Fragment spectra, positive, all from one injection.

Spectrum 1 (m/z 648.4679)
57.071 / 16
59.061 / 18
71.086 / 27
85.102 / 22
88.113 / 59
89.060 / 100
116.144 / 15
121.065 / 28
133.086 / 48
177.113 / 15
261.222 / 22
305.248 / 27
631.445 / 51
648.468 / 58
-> Composition C34H66NO10+; not identified further. (p = 0.97). RT = 205 s.
Peaks:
  57.071 = C4H9+
  71.086 = C5H11+
  85.102 = C6H13+
  121.065 = C8H9O+
  261.222 = C18H29O+
  305.248 = C20H33O2+
  631.445 = C34H63O10+ loss of NH3
  648.468 = C34H66NO10+ (precursor)

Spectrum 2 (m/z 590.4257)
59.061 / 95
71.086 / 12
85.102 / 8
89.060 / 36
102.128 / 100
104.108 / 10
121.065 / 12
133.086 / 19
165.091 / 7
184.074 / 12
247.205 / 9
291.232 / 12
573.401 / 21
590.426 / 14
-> Composition C31H60NO9+; not identified further. (p = 0.98). RT = 207 s.
Peaks:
  71.086 = C5H11+
  85.102 = C6H13+
  121.065 = C8H9O+
  165.091 = C10H13O2+
  247.205 = C17H27O+
  291.232 = C19H31O2+
  573.401 = C31H57O9+ loss of NH3
  590.426 = C31H60NO9+ (precursor)

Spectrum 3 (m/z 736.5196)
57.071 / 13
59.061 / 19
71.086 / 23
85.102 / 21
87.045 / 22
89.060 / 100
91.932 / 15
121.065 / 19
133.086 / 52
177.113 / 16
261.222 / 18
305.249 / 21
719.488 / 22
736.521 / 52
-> Ion C38H74NO12+, likely [M+NH4]+ of C38H70O12; structure open. (p = 0.93). RT = 207 s.
Peaks:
  57.071 = C4H9+
  71.086 = C5H11+
  85.102 = C6H13+
  87.045 = C4H7O2+
  89.060 = C4H9O2+
  121.065 = C8H9O+
  133.086 = C6H13O3+
  177.113 = C8H17O4+
  261.222 = C18H29O+
  305.249 = C20H33O2+
  736.521 = C38H74NO12+ (precursor)
Ranked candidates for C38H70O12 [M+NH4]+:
  CCCCCCCCCCc1ccc(OCCOCCOCCOCCOCCOCCOCCOCCOCCOCCOCCO)cc1 (in silico) (0.16)
  other (0.84)

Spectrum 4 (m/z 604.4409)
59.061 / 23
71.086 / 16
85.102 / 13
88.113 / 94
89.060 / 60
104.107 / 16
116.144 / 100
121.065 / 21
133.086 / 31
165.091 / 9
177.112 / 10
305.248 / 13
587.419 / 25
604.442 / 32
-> Composition C32H62NO9+; not identified further. (p = 0.96). RT = 208 s.
Peaks:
  71.086 = C5H11+
  85.102 = C6H13+
  121.065 = C8H9O+
  165.091 = C10H13O2+
  305.248 = C20H33O2+
  587.419 = C32H59O9+ loss of NH3
  604.442 = C32H62NO9+ (precursor)

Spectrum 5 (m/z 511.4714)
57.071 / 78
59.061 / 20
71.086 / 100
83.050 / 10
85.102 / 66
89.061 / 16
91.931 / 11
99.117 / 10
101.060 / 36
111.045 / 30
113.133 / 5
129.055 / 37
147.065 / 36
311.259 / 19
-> Composition C32H63O4+; not identified further. (p = 0.99). RT = 208 s.
Peaks:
  57.071 = C4H9+
  71.086 = C5H11+
  83.050 = C5H7O+
  85.102 = C6H13+
  99.117 = C7H15+
  101.060 = C5H9O2+
  111.045 = C6H7O2+
  113.133 = C8H17+
  129.055 = C6H9O3+
  147.065 = C6H11O4+
  311.259 = C19H35O3+

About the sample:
Organism or sample type: Homo sapiens
Instrument: Q-Exactive
Preparation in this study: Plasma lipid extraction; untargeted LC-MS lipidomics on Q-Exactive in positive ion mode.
Clinical group: normal control
Method: positive mode LC-MS, Q-Exactive
Material: plasma
Title: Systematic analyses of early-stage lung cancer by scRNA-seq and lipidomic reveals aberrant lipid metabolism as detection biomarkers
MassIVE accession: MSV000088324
